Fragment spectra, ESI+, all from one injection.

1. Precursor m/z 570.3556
534.3787 100
184.0734 97 C5H15NO4P+
570.3554 85 precursor
104.1074 34 C5H14NO+
86.0969 18 C5H12N+
90.0555 17 C3H8NO2+
236.1644 16 C14H22NO2+
516.3665 14
95.0862 13 C7H11+
107.0859 12 C8H11+
312.2531 11
81.0705 11 C6H9+
135.1171 11 C10H15+
131.0855 11 C10H11+
Result: Level 3: LPC 22:5 | C30H52NO7P | [M+H]+. Retention time: 10.2 min.

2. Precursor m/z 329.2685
121.1014 100
81.0706 91 C6H9+
135.1169 86 C10H15+
95.0860 85 C7H11+
93.0704 65 C7H9+
107.0860 63 C8H11+
219.2109 62 C16H27+
311.2585 54 C19H35O3+ (loss of H2O)
311.3132 53
237.2214 52 C16H29O+ (loss of C3H8O3)
109.1016 49 C8H13+
311.2004 46
133.1014 44
268.2636 43
Result: Composition C19H37O4+; not identified further. Class: Glycerolipids. Retention time: 10.2 min.

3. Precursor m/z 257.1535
137.0598 100 C8H9O2+
257.1535 74 precursor
239.1428 25 C17H19O+ (loss of H2O)
211.1480 19 C16H19+ (loss of CH2O2)
109.0652 10 C7H9O+
95.0496 10 C6H7O+
119.0857 8 C9H11+
133.1011 8
169.1011 7 C13H13+ (loss of C4H8O2)
95.0863 7 C7H11+
215.1429 7 C15H19O+ (loss of C2H2O)
171.1170 7 C13H15+ (loss of C4H6O2)
145.1013 6
197.1324 6 C15H17+ (loss of C2H4O2)
Result: Composition C17H21O2+; not identified further. Retention time: 10.3 min.

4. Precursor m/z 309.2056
221.1172 100 C13H17O3+ (loss of C5H12O)
115.0393 87 C5H7O3+
85.0290 87 C4H5O2+
175.1118 32 C12H15O+
253.1433 18 C14H21O4+ (loss of C4H8)
193.1224 15 C12H17O2+
87.0446 14 C4H7O2+
203.1067 13
161.0960 12 C11H13O+
133.0649 10 C9H9O+
133.1013 10
165.0547 9 C9H9O3+
309.2083 9 precursor
291.1381 7
Result: Ion C18H29O4+, likely [M+H]+ of C18H28O4; structure open. Retention time: 10.3 min.

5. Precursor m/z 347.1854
121.1015 100
287.1647 88 C18H23O3+ (loss of C2H4O2)
207.1016 86 C12H15O3+
193.0858 47 C11H13O3+
137.0962 42 C9H13O+
123.0807 34 C8H11O+
151.1116 33 C10H15O+
93.0703 31 C7H9+
145.1011 29
133.1012 27
109.1017 27 C8H13+
81.0705 26 C6H9+
95.0861 26 C7H11+
107.0860 25 C8H11+
Result: Composition C20H27O5+; not identified further. Retention time: 10.3 min.

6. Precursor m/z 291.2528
89.0603 100
151.0966 36 C6H15O4+
85.1018 24 C6H13+
133.0861 20
149.0962 7
107.0707 5 C4H11O3+
273.1848 4
Result: Composition C16H35O4+; not identified further. Class: Organooxygen compounds. Retention time: 10.4 min.

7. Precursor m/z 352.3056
89.0603 100
185.1537 65 C11H21O2+
195.1228 54 C8H19O5+
133.0861 47
155.1431 44 C10H19O+
335.2792 41 C18H39O5+ (loss of NH3)
85.1018 19 C6H13+
123.1171 19 C9H15+
83.0861 12 C6H11+
177.1122 11
81.0705 9 C6H9+
99.0809 9 C6H11O+
103.0395 8 C4H7O3+
151.0967 8 C6H15O4+
Result: Ion C18H42NO5+, likely [M+NH4]+ of C18H38O5; structure open. Retention time: 10.4 min.
Structure candidates for C18H38O5 [M+NH4]+, most likely first: 0.37 2-[2-[2-(2-decoxyethoxy)ethoxy]ethoxy]ethanol, CCCCCCCCCCOCCOCCOCCOCCO; 0.05 2-[2-[2-[2-(8-methylnonoxy)ethoxy]ethoxy]ethoxy]ethanol, CC(C)CCCCCCCOCCOCCOCCOCCO; 0.58 none of these

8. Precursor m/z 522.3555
184.0734 100 C5H15NO4P+
104.1074 85 C5H14NO+
86.0970 19 C5H12N+
522.3559 19 precursor
504.3449 9 C26H51NO6P+ (loss of H2O)
125.0000 8 C2H6O4P+
Result: Fragments are those of a lysophosphatidylcholine. Mass fits LPC 18:1, C26H52NO7P, as [M+H]+. Retention time: 10.4 min.

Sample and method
Source given for the study: environmental samples
Acquired on: Q Exactive
Study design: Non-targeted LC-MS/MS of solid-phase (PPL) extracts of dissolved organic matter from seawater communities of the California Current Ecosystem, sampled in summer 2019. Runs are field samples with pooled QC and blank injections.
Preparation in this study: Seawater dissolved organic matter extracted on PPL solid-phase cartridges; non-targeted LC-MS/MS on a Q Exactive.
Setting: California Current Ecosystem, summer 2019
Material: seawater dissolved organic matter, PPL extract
Extract: PPL solid-phase extraction
Project: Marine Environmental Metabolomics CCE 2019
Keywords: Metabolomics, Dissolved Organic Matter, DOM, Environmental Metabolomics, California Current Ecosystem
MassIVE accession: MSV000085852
